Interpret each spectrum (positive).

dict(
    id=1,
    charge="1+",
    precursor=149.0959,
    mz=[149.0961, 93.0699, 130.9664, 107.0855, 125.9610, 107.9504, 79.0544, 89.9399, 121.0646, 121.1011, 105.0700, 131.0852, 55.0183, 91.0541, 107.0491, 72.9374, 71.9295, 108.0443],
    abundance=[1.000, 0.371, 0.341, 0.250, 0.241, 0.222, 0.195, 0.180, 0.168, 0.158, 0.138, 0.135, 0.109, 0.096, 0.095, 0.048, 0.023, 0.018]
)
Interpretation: Ion formula C10H13O+; adduct and structure open. Estimated probability 1.00. Observed at 154 s.
Annotated peaks: m/z 55.0183 C3H3O+ loss of C7H10; m/z 79.0544 C6H7+ loss of C4H6O; m/z 91.0541 C7H7+ loss of C3H6O; m/z 93.0699 C7H9+ loss of C3H4O; m/z 105.0700 C8H9+ loss of C2H4O; m/z 107.0491 C7H7O+ loss of C3H6; m/z 107.0855 C8H11+ loss of C2H2O; m/z 121.0646 C8H9O+ loss of C2H4; m/z 121.1011 C9H13+ loss of CO; m/z 131.0852 C10H11+ loss of H2O; m/z 149.0961 C10H13O+ (precursor)
Candidates for C10H14O2 [M+H-H2O]+, with the chance of each: 4-cyclohexa-1,5-dien-1-ylbutanoic acid, O=C(O)CCCC1=CCCC=C1: 4%; not listed: 96%

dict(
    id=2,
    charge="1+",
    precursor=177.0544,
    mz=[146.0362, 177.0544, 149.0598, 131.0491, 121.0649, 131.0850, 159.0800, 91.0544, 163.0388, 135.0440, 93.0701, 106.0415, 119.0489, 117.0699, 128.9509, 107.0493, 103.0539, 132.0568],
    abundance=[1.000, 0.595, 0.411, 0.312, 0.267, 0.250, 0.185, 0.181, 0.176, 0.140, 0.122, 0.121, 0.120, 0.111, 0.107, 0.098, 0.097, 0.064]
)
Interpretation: Ion formula C10H9O3+; adduct and structure open. Estimated probability 1.00. Observed at 162 s.
Annotated peaks: m/z 91.0544 C7H7+ loss of C3H2O3; m/z 93.0701 C7H9+ loss of C3O3; m/z 103.0539 C8H7+ loss of C2H2O3; m/z 106.0415 C7H6O+•; m/z 107.0493 C7H7O+ loss of C3H2O2; m/z 119.0489 C8H7O+ loss of C2H2O2; m/z 121.0649 C8H9O+ loss of C2O2; m/z 131.0491 C9H7O+ loss of CH2O2; m/z 135.0440 C8H7O2+ loss of C2H2O; m/z 146.0362 C9H6O2+•; m/z 149.0598 C9H9O2+ loss of CO; m/z 163.0388 C9H7O3+ loss of CH2; m/z 177.0544 C10H9O3+ (precursor)

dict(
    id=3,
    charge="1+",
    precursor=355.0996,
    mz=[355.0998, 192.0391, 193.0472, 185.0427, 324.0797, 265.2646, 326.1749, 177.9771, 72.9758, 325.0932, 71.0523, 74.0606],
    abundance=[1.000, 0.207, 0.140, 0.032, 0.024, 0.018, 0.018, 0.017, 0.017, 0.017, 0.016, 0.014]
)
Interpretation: No confident match or formula. Observed at 34 s.

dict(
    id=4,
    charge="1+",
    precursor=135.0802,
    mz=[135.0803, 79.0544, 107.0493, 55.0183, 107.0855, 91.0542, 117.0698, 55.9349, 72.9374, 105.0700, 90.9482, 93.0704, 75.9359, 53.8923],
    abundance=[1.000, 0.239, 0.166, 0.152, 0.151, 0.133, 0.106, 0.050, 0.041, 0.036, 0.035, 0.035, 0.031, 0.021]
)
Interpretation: Ion formula C9H11O+; adduct and structure open. Estimated probability 1.00. Observed at 137 s.
Annotated peaks: m/z 55.0183 C3H3O+ loss of C6H8; m/z 79.0544 C6H7+ loss of C3H4O; m/z 91.0542 C7H7+ loss of C2H4O; m/z 93.0704 C7H9+ loss of C2H2O; m/z 105.0700 C8H9+ loss of CH2O; m/z 107.0493 C7H7O+ loss of C2H4; m/z 107.0855 C8H11+ loss of CO; m/z 117.0698 C9H9+ loss of H2O; m/z 135.0803 C9H11O+ (precursor)
Candidates for C9H12O2 [M+H-H2O]+, with the chance of each: 3a-hydroxy-5,6,7,7a-tetrahydro-4H-inden-1-one, O=C1C=CC2(O)CCCCC12: 5%; 7-hydroxy-3a,4,5,6,7,7a-hexahydroinden-1-one, O=C1C=CC2CCCC(O)C12: 3%; 3-(cyclohexen-1-yl)prop-2-enoic acid, O=C(O)C=CC1=CCCCC1: 3%; not listed: 89%

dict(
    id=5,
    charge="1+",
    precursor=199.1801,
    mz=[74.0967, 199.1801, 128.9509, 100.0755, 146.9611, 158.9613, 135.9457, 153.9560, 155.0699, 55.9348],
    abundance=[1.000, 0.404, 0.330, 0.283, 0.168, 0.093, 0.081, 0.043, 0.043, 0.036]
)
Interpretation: Likely formula C11H22N2O ([M+H]+, ion C11H23N2O+). Class: Organic carbonic acids and derivatives. Estimated probability 0.98. Observed at 121 s.
Annotated peaks: m/z 74.0967 C4H12N+; m/z 100.0755 C5H10NO+ loss of C6H13N; m/z 199.1801 C11H23N2O+ (precursor)
Candidates for C11H22N2O [M+H]+, with the chance of each: 3-cyclohexyl-1,1-diethylurea, CCN(CC)C(=O)NC1CCCCC1: 18%; not listed: 82%

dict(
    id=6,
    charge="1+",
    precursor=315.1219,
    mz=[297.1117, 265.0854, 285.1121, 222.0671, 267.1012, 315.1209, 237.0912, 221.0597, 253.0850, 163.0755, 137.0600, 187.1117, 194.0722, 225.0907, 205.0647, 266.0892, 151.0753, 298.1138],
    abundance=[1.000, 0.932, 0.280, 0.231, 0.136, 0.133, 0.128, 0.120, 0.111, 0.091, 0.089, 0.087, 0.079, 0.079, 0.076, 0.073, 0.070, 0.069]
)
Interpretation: Ion formula C18H19O5+; adduct and structure open. Estimated probability 1.00. Observed at 159 s.
Annotated peaks: m/z 137.0600 C8H9O2+; m/z 151.0753 C9H11O2+; m/z 163.0755 C10H11O2+; m/z 187.1117 C13H15O+; m/z 205.0647 C15H9O+; m/z 221.0597 C15H9O2+ loss of C3H10O3; m/z 222.0671 C15H10O2+•; m/z 225.0907 C15H13O2+ loss of C3H6O3; m/z 237.0912 C16H13O2+ loss of C2H6O3; m/z 253.0850 C16H13O3+ loss of C2H6O2; m/z 265.0854 C17H13O3+ loss of CH6O2; m/z 267.1012 C17H15O3+ loss of CH4O2; m/z 285.1121 C17H17O4+ loss of CH2O; m/z 297.1117 C18H17O4+ loss of H2O; m/z 315.1209 C18H19O5+ (precursor)

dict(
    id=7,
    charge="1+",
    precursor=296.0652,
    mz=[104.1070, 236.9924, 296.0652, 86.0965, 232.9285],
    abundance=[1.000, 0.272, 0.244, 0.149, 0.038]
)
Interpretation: Best structure, with high confidence: Glycero-3-phosphocholine, C[N+](C)(C)CCOP(=O)([O-])OCC(O)CO (C8H20NO6P, [M+K]+). Class: Glycerophospholipids. Estimated probability 0.95. Observed at 17 s.
Annotated peaks: m/z 86.0965 C5H12N+; m/z 104.1070 C5H14NO+ choline; m/z 236.9924 C5H11KO6P+ (piece *CCOP(=O)([O-])OCC(O)CO); m/z 296.0652 C8H20KNO6P+ (precursor)
Candidates for C8H20NO6P [M+K]+, with the chance of each: Glycero-3-phosphocholine, C[N+](C)(C)CCOP(=O)([O-])OCC(O)CO: 95%; not listed: 5%

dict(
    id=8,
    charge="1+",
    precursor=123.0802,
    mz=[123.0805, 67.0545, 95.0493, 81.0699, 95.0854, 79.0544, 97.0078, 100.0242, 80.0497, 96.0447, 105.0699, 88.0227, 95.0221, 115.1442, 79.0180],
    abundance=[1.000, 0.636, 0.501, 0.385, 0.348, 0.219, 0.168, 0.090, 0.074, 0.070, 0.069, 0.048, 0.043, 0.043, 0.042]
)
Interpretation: Ion formula C8H11O+; adduct and structure open. Estimated probability 1.00. Observed at 38 s.
Annotated peaks: m/z 67.0545 C5H7+ loss of C3H4O; m/z 79.0180 C5H3O+ loss of C3H8; m/z 79.0544 C6H7+ loss of C2H4O; m/z 81.0699 C6H9+ loss of C2H2O; m/z 95.0493 C6H7O+ loss of C2H4; m/z 95.0854 C7H11+ loss of CO; m/z 105.0699 C8H9+ loss of H2O; m/z 123.0805 C8H11O+ (precursor)

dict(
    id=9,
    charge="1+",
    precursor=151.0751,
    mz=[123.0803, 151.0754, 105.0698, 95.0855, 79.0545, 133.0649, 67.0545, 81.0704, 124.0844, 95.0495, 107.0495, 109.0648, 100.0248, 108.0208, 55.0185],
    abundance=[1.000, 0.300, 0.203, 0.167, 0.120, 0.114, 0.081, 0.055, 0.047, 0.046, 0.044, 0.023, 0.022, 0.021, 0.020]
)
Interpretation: Ion formula C9H11O2+; adduct and structure open. Estimated probability 1.00. Observed at 127 s.
Annotated peaks: m/z 67.0545 C5H7+ loss of C4H4O2; m/z 79.0545 C6H7+ loss of C3H4O2; m/z 81.0704 C6H9+ loss of C3H2O2; m/z 95.0495 C6H7O+ loss of C3H4O; m/z 95.0855 C7H11+ loss of C2O2; m/z 105.0698 C8H9+ loss of CH2O2; m/z 107.0495 C7H7O+ loss of C2H4O; m/z 123.0803 C8H11O+ loss of CO; m/z 133.0649 C9H9O+ loss of H2O; m/z 151.0754 C9H11O2+ (precursor)

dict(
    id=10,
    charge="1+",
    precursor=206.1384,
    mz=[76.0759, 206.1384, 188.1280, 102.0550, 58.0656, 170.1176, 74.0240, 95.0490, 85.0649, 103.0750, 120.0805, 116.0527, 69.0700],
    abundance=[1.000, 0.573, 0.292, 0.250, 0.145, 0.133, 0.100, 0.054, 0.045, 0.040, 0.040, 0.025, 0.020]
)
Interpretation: Level 2: Dexpanthenol | C9H19NO4 | [M+H]+ | CC(C)(CO)C(O)C(=O)NCCCO. Compound class: Fatty Acyls. Observed at 33 s.
Annotated peaks: m/z 58.0656 C3H8N+; m/z 69.0700 C5H9+; m/z 74.0240 C2H4NO2+; m/z 76.0759 C3H10NO+; m/z 85.0649 C5H9O+; m/z 95.0490 C6H7O+; m/z 102.0550 C4H8NO2+ (piece *C(=O)NCCCO); m/z 103.0750 C5H11O2+ (piece *C(O)C(C)(C)CO); m/z 170.1176 C9H16NO2+ loss of 2 H2O; m/z 188.1280 C9H18NO3+ loss of H2O; m/z 206.1384 C9H20NO4+ (precursor)

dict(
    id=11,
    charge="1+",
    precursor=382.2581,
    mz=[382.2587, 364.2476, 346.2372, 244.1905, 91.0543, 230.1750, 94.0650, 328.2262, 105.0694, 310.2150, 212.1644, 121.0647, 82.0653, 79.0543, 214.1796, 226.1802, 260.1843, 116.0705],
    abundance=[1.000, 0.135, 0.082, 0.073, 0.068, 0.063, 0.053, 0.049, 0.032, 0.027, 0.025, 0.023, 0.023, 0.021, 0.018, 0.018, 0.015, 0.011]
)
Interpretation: Likely formula C21H35NO5 ([M+H]+, ion C21H36NO5+). Estimated probability 0.98. Observed at 160 s.
Annotated peaks: m/z 79.0543 C6H7+; m/z 82.0653 C5H8N+; m/z 91.0543 C7H7+; m/z 94.0650 C6H8N+; m/z 105.0694 C8H9+; m/z 116.0705 C5H10NO2+; m/z 121.0647 C8H9O+; m/z 212.1644 C12H22NO2+; m/z 214.1796 C12H24NO2+; m/z 226.1802 C13H24NO2+; m/z 230.1750 C12H24NO3+; m/z 244.1905 C13H26NO3+; m/z 328.2262 C21H30NO2+ loss of 3 H2O; m/z 346.2372 C21H32NO3+ loss of 2 H2O; m/z 364.2476 C21H34NO4+ loss of H2O; m/z 382.2587 C21H36NO5+ (precursor)

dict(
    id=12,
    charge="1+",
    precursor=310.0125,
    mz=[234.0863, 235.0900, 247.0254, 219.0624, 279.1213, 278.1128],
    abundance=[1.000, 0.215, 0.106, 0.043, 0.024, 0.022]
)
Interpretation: Unassigned. Observed at 162 s.

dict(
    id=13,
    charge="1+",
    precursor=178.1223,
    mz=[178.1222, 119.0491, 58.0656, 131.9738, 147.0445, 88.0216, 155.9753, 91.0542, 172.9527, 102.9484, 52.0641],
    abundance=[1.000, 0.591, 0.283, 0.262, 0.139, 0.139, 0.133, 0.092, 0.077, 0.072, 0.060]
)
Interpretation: Ion formula C11H16NO+; adduct and structure open. Estimated probability 0.99. Observed at 95 s.
Annotated peaks: m/z 58.0656 C3H8N+; m/z 91.0542 C7H7+ loss of C4H9NO; m/z 119.0491 C8H7O+ loss of C3H9N; m/z 178.1222 C11H16NO+ (precursor)
Candidates for C11H16NO [M]+, with the chance of each: (2-formylphenyl)methyl-trimethylazanium, C[N+](C)(C)Cc1ccccc1C=O: 30%; (3-formylphenyl)methyl-trimethylazanium, C[N+](C)(C)Cc1cccc(C=O)c1: 27%; trimethyl(phenacyl)azanium, C[N+](C)(C)CC(=O)c1ccccc1: 10%; (4-formylphenyl)methyl-trimethylazanium, C[N+](C)(C)Cc1ccc(C=O)cc1: 8%; not listed: 25%

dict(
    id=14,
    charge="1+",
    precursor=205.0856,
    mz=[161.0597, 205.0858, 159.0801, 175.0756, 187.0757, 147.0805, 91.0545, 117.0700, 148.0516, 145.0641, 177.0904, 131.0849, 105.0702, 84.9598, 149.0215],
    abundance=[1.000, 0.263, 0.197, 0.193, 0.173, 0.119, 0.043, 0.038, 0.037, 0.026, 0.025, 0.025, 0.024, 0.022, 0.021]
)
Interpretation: Ion formula C12H13O3+; adduct and structure open. Estimated probability 1.00. Observed at 151 s.
Annotated peaks: m/z 91.0545 C7H7+; m/z 147.0805 C10H11O+ loss of C2H2O2; m/z 159.0801 C11H11O+ loss of CH2O2; m/z 161.0597 C10H9O2+ loss of C2H4O; m/z 175.0756 C11H11O2+ loss of CH2O; m/z 187.0757 C12H11O2+ loss of H2O; m/z 205.0858 C12H13O3+ (precursor)

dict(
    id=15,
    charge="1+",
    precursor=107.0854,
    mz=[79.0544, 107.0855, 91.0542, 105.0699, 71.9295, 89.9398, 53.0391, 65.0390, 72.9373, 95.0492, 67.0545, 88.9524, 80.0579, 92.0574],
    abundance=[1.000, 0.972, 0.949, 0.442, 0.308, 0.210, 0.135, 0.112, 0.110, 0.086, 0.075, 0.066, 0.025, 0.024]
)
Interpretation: Ion formula C8H11+; adduct and structure open. Estimated probability 1.00. Observed at 48 s.
Annotated peaks: m/z 53.0391 C4H5+ loss of C4H6; m/z 65.0390 C5H5+ loss of C3H6; m/z 67.0545 C5H7+ loss of C3H4; m/z 79.0544 C6H7+ loss of C2H4; m/z 91.0542 C7H7+ loss of CH4; m/z 107.0855 C8H11+ (precursor)
Candidates for C8H12O [M+H-H2O]+, with the chance of each: 2,5-dimethylcyclohexa-2,4-dien-1-ol, CC1=CC=C(C)C(O)C1: 7%; 1,5-dimethylcyclohexa-2,4-dien-1-ol, CC1=CC=CC(C)(O)C1: 6%; 1,4-dimethylcyclohexa-2,4-dien-1-ol, CC1=CCC(C)(O)C=C1: 5%; not listed: 82%

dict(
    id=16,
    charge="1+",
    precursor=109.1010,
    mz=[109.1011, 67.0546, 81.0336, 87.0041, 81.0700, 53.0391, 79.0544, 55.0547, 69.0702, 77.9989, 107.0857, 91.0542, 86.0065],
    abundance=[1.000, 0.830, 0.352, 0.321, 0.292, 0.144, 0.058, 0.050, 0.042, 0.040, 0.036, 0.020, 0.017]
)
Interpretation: Ion formula C8H13+; adduct and structure open. Estimated probability 1.00. Observed at 148 s.
Annotated peaks: m/z 53.0391 C4H5+ loss of C4H8; m/z 55.0547 C4H7+ loss of C4H6; m/z 67.0546 C5H7+ loss of C3H6; m/z 69.0702 C5H9+ loss of C3H4; m/z 79.0544 C6H7+ loss of C2H6; m/z 81.0700 C6H9+ loss of C2H4; m/z 109.1011 C8H13+ (precursor)

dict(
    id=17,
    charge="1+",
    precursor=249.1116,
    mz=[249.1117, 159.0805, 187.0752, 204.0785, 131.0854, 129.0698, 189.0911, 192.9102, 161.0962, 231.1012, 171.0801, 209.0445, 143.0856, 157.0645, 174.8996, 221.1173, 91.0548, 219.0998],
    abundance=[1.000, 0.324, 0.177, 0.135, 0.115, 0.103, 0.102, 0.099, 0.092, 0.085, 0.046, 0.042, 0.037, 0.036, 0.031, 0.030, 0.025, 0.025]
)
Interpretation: Ion formula C14H17O4+; adduct and structure open. Estimated probability 1.00. Observed at 147 s.
Annotated peaks: m/z 91.0548 C7H7+; m/z 129.0698 C10H9+; m/z 131.0854 C10H11+; m/z 143.0856 C11H11+; m/z 157.0645 C11H9O+ loss of C3H8O3; m/z 159.0805 C11H11O+ loss of C3H6O3; m/z 161.0962 C11H13O+ loss of C3H4O3; m/z 171.0801 C12H11O+ loss of C2H6O3; m/z 187.0752 C12H11O2+ loss of C2H6O2; m/z 189.0911 C12H13O2+ loss of C2H4O2; m/z 204.0785 C12H12O3+•; m/z 221.1173 C13H17O3+ loss of CO; m/z 231.1012 C14H15O3+ loss of H2O; m/z 249.1117 C14H17O4+ (precursor)

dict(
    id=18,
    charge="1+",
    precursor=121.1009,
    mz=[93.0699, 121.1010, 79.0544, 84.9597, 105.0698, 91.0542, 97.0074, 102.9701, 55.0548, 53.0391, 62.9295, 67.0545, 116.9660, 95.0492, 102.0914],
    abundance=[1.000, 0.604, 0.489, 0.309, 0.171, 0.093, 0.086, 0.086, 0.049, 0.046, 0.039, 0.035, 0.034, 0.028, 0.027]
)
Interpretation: Ion formula C9H13+; adduct and structure open. Estimated probability 1.00. Observed at 154 s.
Annotated peaks: m/z 53.0391 C4H5+ loss of C5H8; m/z 55.0548 C4H7+ loss of C5H6; m/z 79.0544 C6H7+ loss of C3H6; m/z 91.0542 C7H7+ loss of C2H6; m/z 93.0699 C7H9+ loss of C2H4; m/z 105.0698 C8H9+ loss of CH4; m/z 121.1010 C9H13+ (precursor)

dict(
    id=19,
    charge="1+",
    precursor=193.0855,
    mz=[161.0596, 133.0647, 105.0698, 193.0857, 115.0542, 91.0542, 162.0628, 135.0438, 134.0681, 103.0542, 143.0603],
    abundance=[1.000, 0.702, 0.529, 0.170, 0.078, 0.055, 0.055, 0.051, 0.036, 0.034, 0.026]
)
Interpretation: Ion formula C11H13O3+; adduct and structure open. Class: Phenols. Estimated probability 1.00. Observed at 160 s.
Annotated peaks: m/z 91.0542 C7H7+; m/z 105.0698 C8H9+ loss of C3H4O3; m/z 115.0542 C9H7+ loss of C2H6O3; m/z 133.0647 C9H9O+ loss of C2H4O2; m/z 135.0438 C8H7O2+ loss of C3H6O; m/z 161.0596 C10H9O2+ loss of CH4O; m/z 193.0857 C11H13O3+ (precursor)

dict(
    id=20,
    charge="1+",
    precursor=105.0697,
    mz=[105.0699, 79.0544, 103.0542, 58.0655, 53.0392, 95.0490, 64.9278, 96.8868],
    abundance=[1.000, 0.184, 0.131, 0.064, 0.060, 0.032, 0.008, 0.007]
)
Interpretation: Ion formula C8H9+; adduct and structure open. Estimated probability 1.00. Observed at 143 s.
Annotated peaks: m/z 53.0392 C4H5+ loss of C4H4; m/z 79.0544 C6H7+ loss of C2H2; m/z 105.0699 C8H9+ (precursor)

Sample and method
Mass spectrometer: Q Exactive
Preparation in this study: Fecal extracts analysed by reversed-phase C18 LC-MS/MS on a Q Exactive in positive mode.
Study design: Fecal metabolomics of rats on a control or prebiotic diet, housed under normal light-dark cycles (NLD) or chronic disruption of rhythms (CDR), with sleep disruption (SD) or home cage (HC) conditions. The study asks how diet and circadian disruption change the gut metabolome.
Run type: medium control
Dataset: ONR Primary - Rat - fecal
